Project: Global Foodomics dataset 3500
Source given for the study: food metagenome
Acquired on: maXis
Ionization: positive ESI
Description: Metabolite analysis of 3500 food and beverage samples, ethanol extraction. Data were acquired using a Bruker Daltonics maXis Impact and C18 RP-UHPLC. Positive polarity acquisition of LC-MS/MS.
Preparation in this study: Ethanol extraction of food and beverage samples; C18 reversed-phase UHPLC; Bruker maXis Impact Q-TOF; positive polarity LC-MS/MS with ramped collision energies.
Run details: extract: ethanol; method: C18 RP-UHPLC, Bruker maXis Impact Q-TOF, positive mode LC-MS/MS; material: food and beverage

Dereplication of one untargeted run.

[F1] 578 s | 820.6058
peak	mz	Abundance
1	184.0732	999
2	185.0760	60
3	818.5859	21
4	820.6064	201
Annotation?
No confident match or formula.

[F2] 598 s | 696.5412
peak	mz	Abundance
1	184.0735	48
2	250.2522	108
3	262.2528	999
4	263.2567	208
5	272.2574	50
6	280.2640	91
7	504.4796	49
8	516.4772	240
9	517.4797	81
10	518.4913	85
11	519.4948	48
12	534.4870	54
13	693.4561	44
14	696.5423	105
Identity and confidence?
Ion C40H74NO8+, likely [M+H]+ of C40H73NO8; structure open. Class: Sphingolipids.
Peak assignments: 696.5423 C40H74NO8+ precursor; 534.4870 C34H64NO3+; 518.4913 C34H64NO2+; 516.4772 C34H62NO2+; 504.4796 C33H62NO2+; 280.2640 C18H34NO+; 272.2574 C16H34NO2+; 262.2528 C18H32N+; 250.2522 C17H32N+

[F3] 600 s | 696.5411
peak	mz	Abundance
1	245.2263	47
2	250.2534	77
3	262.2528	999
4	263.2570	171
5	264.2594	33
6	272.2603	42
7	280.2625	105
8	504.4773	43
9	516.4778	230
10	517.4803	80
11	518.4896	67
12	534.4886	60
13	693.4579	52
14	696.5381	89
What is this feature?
Ion C40H74NO8+, likely [M+H]+ of C40H73NO8; structure open. Class: Sphingolipids.
Peak assignments: 696.5381 C40H74NO8+ precursor; 534.4886 C34H64NO3+; 516.4778 C34H62NO2+; 504.4773 C33H62NO2+; 280.2625 C18H34NO+; 262.2528 C18H32N+; 250.2534 C17H32N+; 245.2263 C18H29+

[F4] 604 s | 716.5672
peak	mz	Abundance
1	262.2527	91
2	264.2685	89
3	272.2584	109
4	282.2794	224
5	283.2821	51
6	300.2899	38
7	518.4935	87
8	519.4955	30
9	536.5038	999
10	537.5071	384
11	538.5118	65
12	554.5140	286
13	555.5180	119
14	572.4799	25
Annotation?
Ion C40H78NO9+, likely [M+H]+ of C40H77NO9; structure open. Class: Sphingolipids.
Peak assignments: 554.5140 C34H68NO4+; 536.5038 C34H66NO3+; 518.4935 C34H64NO2+; 282.2794 C18H36NO+; 272.2584 C16H34NO2+; 264.2685 C18H34N+; 262.2527 C18H32N+

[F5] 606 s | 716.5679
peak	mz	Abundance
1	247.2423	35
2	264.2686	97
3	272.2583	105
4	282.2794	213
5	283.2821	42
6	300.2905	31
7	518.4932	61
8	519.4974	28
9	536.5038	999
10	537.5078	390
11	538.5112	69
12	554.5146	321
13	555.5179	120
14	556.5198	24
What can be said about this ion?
Ion C40H78NO9+, likely [M+H]+ of C40H77NO9; structure open. Class: Sphingolipids.
Peak assignments: 554.5146 C34H68NO4+; 536.5038 C34H66NO3+; 518.4932 C34H64NO2+; 282.2794 C18H36NO+; 272.2583 C16H34NO2+; 264.2686 C18H34N+

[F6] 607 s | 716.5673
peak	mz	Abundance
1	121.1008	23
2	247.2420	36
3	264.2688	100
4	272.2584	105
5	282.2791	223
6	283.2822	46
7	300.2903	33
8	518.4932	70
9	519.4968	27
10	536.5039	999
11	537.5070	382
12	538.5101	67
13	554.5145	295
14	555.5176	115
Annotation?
Ion C40H78NO9+, likely [M+H]+ of C40H77NO9; structure open. Class: Sphingolipids.
Peak assignments: 554.5145 C34H68NO4+; 536.5039 C34H66NO3+; 518.4932 C34H64NO2+; 282.2791 C18H36NO+; 272.2584 C16H34NO2+; 264.2688 C18H34N+

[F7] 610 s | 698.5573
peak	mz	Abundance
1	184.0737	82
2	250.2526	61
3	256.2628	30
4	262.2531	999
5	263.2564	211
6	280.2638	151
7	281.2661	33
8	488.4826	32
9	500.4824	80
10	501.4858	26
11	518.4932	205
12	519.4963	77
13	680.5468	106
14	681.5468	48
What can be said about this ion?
Ion C40H76NO8+, likely [M+H]+ of C40H75NO8; structure open. Class: Sphingolipids.
Peak assignments: 680.5468 C40H74NO7+ loss of H2O; 518.4932 C34H64NO2+; 500.4824 C34H62NO+; 280.2638 C18H34NO+; 262.2531 C18H32N+; 250.2526 C17H32N+

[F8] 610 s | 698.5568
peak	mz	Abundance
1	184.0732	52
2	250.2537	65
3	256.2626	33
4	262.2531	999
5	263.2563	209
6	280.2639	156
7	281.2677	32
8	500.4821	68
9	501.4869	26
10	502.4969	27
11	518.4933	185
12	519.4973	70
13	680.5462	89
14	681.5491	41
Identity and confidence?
Ion C40H76NO8+, likely [M+H]+ of C40H75NO8; structure open. Class: Sphingolipids.
Peak assignments: 680.5462 C40H74NO7+ loss of H2O; 518.4933 C34H64NO2+; 500.4821 C34H62NO+; 280.2639 C18H34NO+; 262.2531 C18H32N+; 250.2537 C17H32N+

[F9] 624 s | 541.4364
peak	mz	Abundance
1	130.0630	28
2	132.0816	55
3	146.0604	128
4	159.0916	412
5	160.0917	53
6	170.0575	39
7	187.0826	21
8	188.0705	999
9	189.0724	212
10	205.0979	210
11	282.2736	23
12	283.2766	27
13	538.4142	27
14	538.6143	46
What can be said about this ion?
Neutral formula C34H56N2O3 ([M+H]+); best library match Trp-C23:0, SMILES C(CCC)CCCCCCCCCCCCCCCCCCC(=O)NC(Cc1c[nH]c2ccccc12)C(=O)O. Branching and double-bond position are not determined by this spectrum.
Peak assignments: 205.0979 C11H13N2O2+; 188.0705 C11H10NO2+; 159.0916 C10H11N2+; 146.0604 C9H8NO+; 132.0816 C9H10N+

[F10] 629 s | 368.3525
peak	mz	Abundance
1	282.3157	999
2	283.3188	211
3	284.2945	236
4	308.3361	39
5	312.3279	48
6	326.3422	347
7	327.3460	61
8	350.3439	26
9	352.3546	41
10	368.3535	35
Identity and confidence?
Composition C23H46NO2+; not identified further.
Peak assignments: 368.3535 C23H46NO2+ precursor; 326.3422 C21H44NO+ loss of C2H2O; 284.2945 C18H38NO+ loss of C5H8O; 282.3157 C19H40N+ loss of C4H6O2

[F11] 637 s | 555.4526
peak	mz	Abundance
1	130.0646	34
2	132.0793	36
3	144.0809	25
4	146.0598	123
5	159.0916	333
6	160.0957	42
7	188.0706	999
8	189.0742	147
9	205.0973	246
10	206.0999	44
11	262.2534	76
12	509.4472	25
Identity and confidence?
Composition C35H59N2O3+; not identified further. Class: Carboxylic acids and derivatives.
Peak assignments: 262.2534 C18H32N+; 205.0973 C11H13N2O2+; 188.0706 C11H10NO2+; 159.0916 C10H11N2+; 146.0598 C9H8NO+

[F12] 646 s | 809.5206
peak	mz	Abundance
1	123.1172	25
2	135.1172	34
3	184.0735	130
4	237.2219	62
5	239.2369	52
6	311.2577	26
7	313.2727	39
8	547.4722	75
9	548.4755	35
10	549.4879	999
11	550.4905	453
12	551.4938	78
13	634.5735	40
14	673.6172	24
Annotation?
Ion C41H78O13P+, likely [M+H]+ of C41H77O13P; structure open. Class: Glycerophospholipids.
Peak assignments: 549.4879 C35H65O4+; 547.4722 C35H63O4+; 239.2369 C16H31O+; 237.2219 C16H29O+; 184.0735 C9H12O4+•

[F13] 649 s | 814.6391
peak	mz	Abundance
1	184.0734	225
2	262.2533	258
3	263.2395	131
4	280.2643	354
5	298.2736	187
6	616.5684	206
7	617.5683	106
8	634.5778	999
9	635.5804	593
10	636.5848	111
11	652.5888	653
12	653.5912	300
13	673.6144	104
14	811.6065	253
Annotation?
Composition C46H88NO10+; not identified further. Class: Sphingolipids.
Peak assignments: 673.6144 C44H81O4+; 652.5888 C40H78NO5+; 634.5778 C40H76NO4+; 617.5683 C37H77O6+; 616.5684 C40H74NO3+; 298.2736 C18H36NO2+; 280.2643 C18H34NO+; 262.2533 C18H32N+; 184.0734 C9H12O4+•

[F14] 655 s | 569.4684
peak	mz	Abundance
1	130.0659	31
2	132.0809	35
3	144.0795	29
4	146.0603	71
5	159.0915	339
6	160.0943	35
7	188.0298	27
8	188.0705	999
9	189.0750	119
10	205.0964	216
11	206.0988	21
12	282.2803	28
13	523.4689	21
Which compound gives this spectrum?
[M+H]+ of C36H60N2O3; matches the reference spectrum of CCCCCCCCCCCCCCCCCCCCCCCCC(=O)NC(Cc1c[nH]c2ccccc12)C(=O)O. The spectrum does not place double bonds or branches.
Peak assignments: 205.0964 C11H13N2O2+; 188.0705 C11H10NO2+; 159.0915 C10H11N2+; 146.0603 C9H8NO+; 132.0809 C9H10N+; 130.0659 C9H8N+

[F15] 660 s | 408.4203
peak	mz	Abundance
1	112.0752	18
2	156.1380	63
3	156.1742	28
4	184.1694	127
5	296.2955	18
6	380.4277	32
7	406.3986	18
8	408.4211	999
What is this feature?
Ion C27H54NO+, likely [M+H]+ of C27H53NO; structure open.
Peak assignments: 408.4211 C27H54NO+ precursor; 296.2955 C19H38NO+; 184.1694 C11H22NO+; 156.1742 C10H22N+; 156.1380 C9H18NO+; 112.0752 C6H10NO+

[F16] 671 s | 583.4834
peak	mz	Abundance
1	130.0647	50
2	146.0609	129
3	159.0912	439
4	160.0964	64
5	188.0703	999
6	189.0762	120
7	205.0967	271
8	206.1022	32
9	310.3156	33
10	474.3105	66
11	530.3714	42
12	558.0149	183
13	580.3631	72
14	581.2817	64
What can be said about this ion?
C37H62N2O3, [M+H]+, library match (level 2). SMILES N(C(=O)CCCCCCCCCCCCCCCCCCCCCCCCC)C(Cc1c[nH]c2ccccc12)C(=O)O Chain, branch and double-bond positions are not determined.
Peak assignments: 205.0967 C11H13N2O2+; 188.0703 C11H10NO2+; 159.0912 C10H11N2+; 146.0609 C9H8NO+; 130.0647 C9H8N+

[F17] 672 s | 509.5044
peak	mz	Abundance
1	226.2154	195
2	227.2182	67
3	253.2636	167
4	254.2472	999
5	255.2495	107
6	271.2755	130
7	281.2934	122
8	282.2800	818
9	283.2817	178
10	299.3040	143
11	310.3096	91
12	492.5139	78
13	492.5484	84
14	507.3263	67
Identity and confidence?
Ion C32H65N2O2+, likely [M+H]+ of C32H64N2O2; structure open. Class: Fatty Acyls.
Ranked candidates for C32H64N2O2 [M+H]+: 50% N-[2-(tetradecanoylamino)ethyl]hexadecanamide, CCCCCCCCCCCCCCCC(=O)NCCNC(=O)CCCCCCCCCCCCC; 50% none of these
Peak assignments: 310.3096 C20H40NO+; 282.2800 C18H36NO+; 271.2755 C16H35N2O+; 254.2472 C16H32NO+; 253.2636 C16H33N2+; 226.2154 C14H28NO+

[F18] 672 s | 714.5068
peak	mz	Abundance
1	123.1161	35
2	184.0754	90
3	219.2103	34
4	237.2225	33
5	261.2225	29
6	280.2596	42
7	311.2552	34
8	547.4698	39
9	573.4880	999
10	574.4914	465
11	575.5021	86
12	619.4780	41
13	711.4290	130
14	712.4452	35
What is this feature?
Composition C39H73NO8P+; not identified further. Class: Glycerophospholipids.
Peak assignments: 575.5021 C37H67O4+; 573.4880 C37H65O4+; 184.0754 C12H10NO+

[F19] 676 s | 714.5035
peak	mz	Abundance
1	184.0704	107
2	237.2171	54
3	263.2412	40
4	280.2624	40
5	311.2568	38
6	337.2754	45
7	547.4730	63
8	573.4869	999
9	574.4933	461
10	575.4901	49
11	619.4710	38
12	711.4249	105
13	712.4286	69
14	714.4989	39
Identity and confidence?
Composition C39H73NO8P+; not identified further. Class: Glycerophospholipids.
Peak assignments: 714.4989 C39H73NO8P+ precursor; 573.4869 C37H65O4+; 547.4730 C35H63O4+

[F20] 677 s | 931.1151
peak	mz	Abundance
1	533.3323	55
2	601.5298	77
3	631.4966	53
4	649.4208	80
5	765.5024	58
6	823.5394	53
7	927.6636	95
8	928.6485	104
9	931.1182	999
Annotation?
Unknown.

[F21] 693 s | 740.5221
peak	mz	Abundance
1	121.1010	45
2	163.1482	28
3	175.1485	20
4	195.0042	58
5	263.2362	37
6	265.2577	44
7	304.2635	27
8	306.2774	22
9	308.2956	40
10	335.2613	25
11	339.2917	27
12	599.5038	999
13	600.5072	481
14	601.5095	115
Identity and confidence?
phosphatidylethanolamine; PE 36:4; C41H74NO8P; [M+H]+.
Peak assignments: 599.5038 C39H67O4+; 121.1010 C9H13+

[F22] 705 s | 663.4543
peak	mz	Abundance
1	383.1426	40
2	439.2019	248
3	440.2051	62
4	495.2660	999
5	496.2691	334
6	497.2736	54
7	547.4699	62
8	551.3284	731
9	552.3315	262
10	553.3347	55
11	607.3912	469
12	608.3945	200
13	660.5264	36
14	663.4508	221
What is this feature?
Level 2: Tris(2,4-di-tert-butylphenyl)phosphate | C42H63O4P | [M+H]+ | CC(C)(C)c1cc(C(C)(C)C)ccc1OP(=O)(Oc1ccc(C(C)(C)C)cc1C(C)(C)C)Oc1ccc(C(C)(C)C)cc1C(C)(C)C. (Organic acids and derivatives / Organic phosphoric acids and derivatives).
Peak assignments: 663.4508 C42H64O4P+ precursor; 607.3912 C38H56O4P+ loss of C4H8; 551.3284 C34H48O4P+; 495.2660 C30H40O4P+; 439.2019 C26H32O4P+

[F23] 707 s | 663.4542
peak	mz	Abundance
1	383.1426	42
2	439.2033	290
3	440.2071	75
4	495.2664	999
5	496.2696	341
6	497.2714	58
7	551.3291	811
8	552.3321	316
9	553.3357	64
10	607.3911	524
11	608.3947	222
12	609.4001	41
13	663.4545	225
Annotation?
C42H63O4P, seen as [M+H]+. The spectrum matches Tris(2,4-di-tert-butylphenyl)phosphate, CC(C)(C)c1ccc(OP(=O)(Oc2ccc(C(C)(C)C)cc2C(C)(C)C)Oc2ccc(C(C)(C)C)cc2C(C)(C)C)c(C(C)(C)C)c1 (MSI level 2). Compound class: Organic acids and derivatives > Organic phosphoric acids and derivatives.
Peak assignments: 663.4545 C42H64O4P+ precursor; 607.3911 C38H56O4P+ loss of C4H8; 551.3291 C34H48O4P+; 495.2664 C30H40O4P+; 439.2033 C26H32O4P+

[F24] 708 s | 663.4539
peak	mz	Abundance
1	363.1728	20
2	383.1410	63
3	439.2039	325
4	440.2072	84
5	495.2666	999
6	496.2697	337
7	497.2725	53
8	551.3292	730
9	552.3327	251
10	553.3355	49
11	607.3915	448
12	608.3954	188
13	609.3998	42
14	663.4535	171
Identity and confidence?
[M+H]+ of Tris(2,4-di-tert-butylphenyl)phosphate (C42H63O4P); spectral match. O=P(Oc1ccc(C(C)(C)C)cc1C(C)(C)C)(Oc1ccc(C(C)(C)C)cc1C(C)(C)C)Oc1ccc(C(C)(C)C)cc1C(C)(C)C. Class: Organic acids and derivatives / Organic phosphoric acids and derivatives.
Peak assignments: 663.4535 C42H64O4P+ precursor; 607.3915 C38H56O4P+ loss of C4H8; 551.3292 C34H48O4P+; 495.2666 C30H40O4P+; 439.2039 C26H32O4P+; 383.1410 C22H24O4P+

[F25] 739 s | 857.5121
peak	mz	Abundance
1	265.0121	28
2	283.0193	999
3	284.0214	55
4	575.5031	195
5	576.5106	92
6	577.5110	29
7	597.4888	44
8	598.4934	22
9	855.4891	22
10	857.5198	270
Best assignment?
Ion C43H79NaO13P+, likely [M+Na]+ of C43H79O13P; structure open. Class: Glycerophospholipids.
Peak assignments: 857.5198 C43H79NaO13P+ precursor; 597.4888 C39H65O4+; 283.0193 C6H13NaO9P+

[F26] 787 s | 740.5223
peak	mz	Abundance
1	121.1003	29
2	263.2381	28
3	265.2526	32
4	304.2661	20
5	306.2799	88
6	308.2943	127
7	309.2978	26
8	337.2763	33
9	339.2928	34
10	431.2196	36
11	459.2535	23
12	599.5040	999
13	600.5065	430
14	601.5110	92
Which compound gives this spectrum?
PE 36:4, C41H74NO8P, [M+H]+; phosphatidylethanolamine by its class-specific fragments.
Peak assignments: 599.5040 C39H67O4+; 308.2943 C20H38NO+; 306.2799 C20H36NO+

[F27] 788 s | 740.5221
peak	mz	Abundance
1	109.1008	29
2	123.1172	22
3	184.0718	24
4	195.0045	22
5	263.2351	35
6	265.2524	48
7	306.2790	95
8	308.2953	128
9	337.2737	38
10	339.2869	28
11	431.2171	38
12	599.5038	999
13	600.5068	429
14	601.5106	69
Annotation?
Fragments are those of a phosphatidylethanolamine. Mass fits PE 36:4, C41H74NO8P, as [M+H]+.
Peak assignments: 599.5038 C39H67O4+; 308.2953 C20H38NO+; 306.2790 C20H36NO+; 265.2524 C18H33O+

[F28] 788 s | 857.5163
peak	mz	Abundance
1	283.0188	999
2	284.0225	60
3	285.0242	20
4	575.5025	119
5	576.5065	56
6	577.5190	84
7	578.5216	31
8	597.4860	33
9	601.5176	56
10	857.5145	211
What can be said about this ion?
Ion C43H79NaO13P+, likely [M+Na]+ of C43H79O13P; structure open. Class: Glycerophospholipids.
Peak assignments: 857.5145 C43H79NaO13P+ precursor; 283.0188 C6H13NaO9P+

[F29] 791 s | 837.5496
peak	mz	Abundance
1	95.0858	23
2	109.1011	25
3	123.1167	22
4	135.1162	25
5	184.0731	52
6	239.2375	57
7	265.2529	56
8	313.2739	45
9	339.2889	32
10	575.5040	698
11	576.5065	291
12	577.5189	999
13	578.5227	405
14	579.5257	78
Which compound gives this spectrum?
Ion C43H82O13P+, likely [M+H]+ of C43H81O13P; structure open. Class: Glycerophospholipids.
Peak assignments: 577.5189 C37H69O4+; 575.5040 C37H67O4+; 313.2739 C19H37O3+; 265.2529 C18H33O+; 239.2375 C16H31O+
